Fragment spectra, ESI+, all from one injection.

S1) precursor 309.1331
- above 60% of base peak: 155.1067 [C9H15O2+]
- 25-60%: 97.0652 [C6H9O+],113.0964 [C7H13O+],231.1016 [C14H15O3+ loss of C2H6O3]
- 5-25%: 95.0860 [C7H11+],189.0908 [C12H13O2+],199.0753 [C13H11O2+],203.1066 [C13H15O2+],217.0861 [C13H13O3+ loss of C3H8O3],231.1374,249.1105,259.0966 [C15H15O4+ loss of CH6O2],263.1280 [C15H19O4+ loss of CH2O2],291.1227 [C16H19O5+ loss of H2O]
Ion C16H21O6+, likely [M+H]+ of C16H20O6; structure open. It comes off at 7.8 min.

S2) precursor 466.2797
- above 60% of base peak: 448.2698 [C25H38NO6+ loss of H2O],466.2809 [precursor]
- 5-25%: 84.0450 [C4H6NO+],93.0702 [C7H9+],102.0554 [C4H8NO2+],119.0857 [C9H11+],124.0760 [C7H10NO+],142.0864 [C7H12NO2+],234.1489 [C14H20NO2+],371.1868 [C22H27O5+ loss of C3H13NO2],385.2021 [C23H29O5+ loss of C2H11NO2],413.1944,431.2093,449.2260
The ion is C25H40NO7+. It comes off at 7.8 min.

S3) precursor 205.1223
- above 60% of base peak: 205.1222 [precursor]
- 5-25%: 85.0289 [C4H5O2+],119.0857 [C9H11+ loss of C4H6O2],121.1013,145.1011,163.1117 [C11H15O+ loss of C2H2O]
- below 5%: 93.0703 [C7H9+],105.0702 [C8H9+],107.0858 [C8H11+ loss of C5H6O2],147.0804 [C10H11O+ loss of C3H6O],159.1168 [C12H15+ loss of CH2O2],164.0830,175.1117 [C12H15O+ loss of CH2O],187.1117 [C13H15O+ loss of H2O]
The ion is C13H17O2+. It comes off at 7.8 min.

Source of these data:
Source given for the study: environmental samples
Instrument: Q Exactive
Study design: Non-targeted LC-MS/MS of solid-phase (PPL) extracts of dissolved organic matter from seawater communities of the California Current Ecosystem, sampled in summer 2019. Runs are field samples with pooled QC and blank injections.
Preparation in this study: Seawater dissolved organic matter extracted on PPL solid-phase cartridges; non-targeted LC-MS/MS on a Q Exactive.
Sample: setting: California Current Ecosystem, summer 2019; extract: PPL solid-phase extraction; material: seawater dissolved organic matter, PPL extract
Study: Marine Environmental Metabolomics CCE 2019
